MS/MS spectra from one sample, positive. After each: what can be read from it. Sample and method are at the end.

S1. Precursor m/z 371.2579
[95.085,15] C7H11+
[157.101,18] C12H13+
[159.117,14] C12H15+
[197.132,19] C15H17+
[211.148,16] C16H19+
[227.143,16] C16H19O+
[317.226,20] C24H29+ (loss of 3 H2O)
[335.236,65] C24H31O+ (loss of 2 H2O)
[353.248,100] C24H33O2+ (loss of H2O)
[371.258,60] C24H35O3+ precursor
ID: Ion formula C24H35O3+; adduct and structure open. Likely class: Steroids and steroid derivatives. Confidence 1.00. tR 4.6 min.

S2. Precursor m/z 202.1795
[57.070,15] C4H9+
[58.066,4] C3H8N+
[62.060,17] C2H8NO+
[71.086,11] C5H11+
[72.045,14] C3H6NO+
[156.175,12] C10H22N+ (loss of CH2O2)
[174.185,100] C10H24NO+ (loss of CO)
[175.189,4]
[184.170,38] C11H22NO+ (loss of H2O)
[202.180,45] C11H24NO2+ precursor
ID: C11H24NO2+; most likely C11H23NO2 as [M+H]+. No structure assigned. Confidence 0.99. tR 4.6 min.
Structure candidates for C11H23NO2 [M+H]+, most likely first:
CCCCCCCCN(C=O)CCO (in silico) 0.19
not listed 0.81

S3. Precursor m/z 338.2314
[60.081,9] C3H10N+
[79.054,7] C6H7+
[85.029,100] C4H5O2+
[93.070,7] C7H9+
[133.101,6] C10H13+
[135.117,7] C10H15+
[149.133,14] C11H17+
[177.128,7] C12H17O+
[279.159,19] C16H23O4+ (loss of C3H9N)
[338.232,57] C19H32NO4+ precursor
ID: [M+H]+ of CAR 12:3, C19H31NO4 (rule-based lipid annotation). tR 4.6 min.

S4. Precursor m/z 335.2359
[95.086,8] C7H11+
[183.117,9] C14H15+
[199.148,7] C15H19+
[209.133,100] C16H17+
[210.136,8]
[227.143,68] C16H19O+
[235.148,12] C18H19+
[253.158,16] C18H21O+ (loss of C6H10)
[317.226,54] C24H29+ (loss of H2O)
[335.237,50] C24H31O+ precursor
ID: Ion formula probably C24H31O+. Confidence 0.85. tR 4.6 min.

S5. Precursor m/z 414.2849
[60.081,24] C3H10N+
[81.070,13] C6H9+
[85.029,58] C4H5O2+
[95.086,22] C7H11+
[109.101,18] C8H13+
[137.096,14] C9H13O+
[189.164,25] C14H21+
[217.159,13] C15H21O+
[235.169,60] C15H23O2+
[414.285,100] C22H40NO6+ precursor
ID: acylcarnitine; CAR 15:2;O2; C22H39NO6; [M+H]+. tR 4.6 min.

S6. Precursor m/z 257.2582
[69.070,3] C5H9+
[71.086,4] C5H11+ (piece *CCCCC)
[81.070,3] C6H9+
[85.101,3] C6H13+ (piece *CCCCCC)
[86.096,100] C5H12N+ (piece *CCCCCN)
[95.085,3] C7H11+
[103.123,10] C5H15N2+ (piece *NCCCCCN)
[155.143,9] C10H19O+ (piece *C(=O)CCCCCCCCC)
[240.232,31] C15H30NO+ (loss of NH3)
[257.259,89] C15H33N2O+ precursor
ID: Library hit: CCCCCCCCCC(=O)NCCCCCN; C15H32N2O; [M+H]+. tR 4.6 min.

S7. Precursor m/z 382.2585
[60.081,18] C3H10N+
[81.070,9] C6H9+
[85.029,100] C4H5O2+
[91.054,6] C7H7+
[93.070,10] C7H9+
[95.086,12] C7H11+
[105.070,7] C8H9+
[119.086,12] C9H11+
[161.133,17] C12H17+
[382.259,63] C21H36NO5+ precursor
ID: CAR 14:3;O, C21H35NO5, [M+H]+; acylcarnitine by its class-specific fragments. tR 4.7 min.

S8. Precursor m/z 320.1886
[69.070,36] C5H9+
[81.070,40] C6H9+
[83.086,41] C6H11+
[91.054,100] C7H7+
[97.101,36] C7H13+
[163.148,99] C12H19+
[171.120,35] C10H19S+
[181.159,92] C12H21O+
[228.232,46] C14H30NO+ (loss of CO3S)
[303.162,47] C15H27O4S+ (loss of NH3)
ID: C15H30NO4S+; most likely C15H29NO4S as [M+H]+. No structure assigned. Likely class: Carboxylic acids and derivatives. Confidence 0.94. tR 4.7 min.
Structure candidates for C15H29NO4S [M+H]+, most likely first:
CCCCCCCCCC(CC(=O)O)SCC(N)C(=O)O (in silico) 0.18
not listed 0.82

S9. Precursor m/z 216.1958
[62.060,3]
[86.096,2]
[87.044,9] C4H7O2+
[156.175,14] C10H22N+ (loss of C2H4O2)
[174.185,100] C10H24NO+ (loss of C2H2O)
[175.189,5]
[198.185,12] C12H24NO+ (loss of H2O)
[216.196,24] C12H26NO2+ precursor
ID: Ion formula C12H26NO2+; adduct and structure open. Confidence 1.00. tR 4.7 min.

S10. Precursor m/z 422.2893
[95.085,14] C7H11+
[119.085,16] C9H11+
[145.101,14] C11H13+
[209.132,16] C16H17+
[268.205,14]
[299.200,14]
[332.237,15] C24H30N+ (loss of H10O5)
[350.248,40] C24H32NO+ (loss of H8O4)
[368.259,98] C24H34NO2+ (loss of 3 H2O)
[386.269,100] C24H36NO3+ (loss of 2 H2O)
ID: Ion formula C24H40NO5+; adduct and structure open. Likely class: Steroids and steroid derivatives. Confidence 1.00. tR 4.8 min.

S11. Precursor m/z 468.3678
[109.101,45] C8H13+
[120.081,37]
[145.101,32] C11H13+
[274.180,67]
[297.221,35]
[320.185,99]
[321.189,44]
[379.300,100] C27H39O+ (loss of H11NO4)
[397.310,69] C27H41O2+ (loss of H9NO3)
[415.321,41] C27H43O3+ (loss of 2 H2O + NH3)
ID: Ion formula C27H50NO5+; adduct and structure open. Confidence 0.98. tR 4.8 min.

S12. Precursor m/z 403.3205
[95.085,29] C7H11+
[129.091,29] C7H13O2+
[145.101,33] C11H13+
[147.117,20] C11H15+
[159.117,25] C12H15+
[213.164,20] C16H21+
[227.179,21] C17H23+
[253.195,32]
[349.289,20] C26H37+ (loss of 3 H2O)
[385.310,100] C26H41O2+ (loss of H2O)
ID: Ion formula C26H43O3+; adduct and structure open. Likely class: Steroids and steroid derivatives. Confidence 1.00. tR 4.8 min.

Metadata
Sample origin: Homo sapiens
MS platform: Q Exactive
Study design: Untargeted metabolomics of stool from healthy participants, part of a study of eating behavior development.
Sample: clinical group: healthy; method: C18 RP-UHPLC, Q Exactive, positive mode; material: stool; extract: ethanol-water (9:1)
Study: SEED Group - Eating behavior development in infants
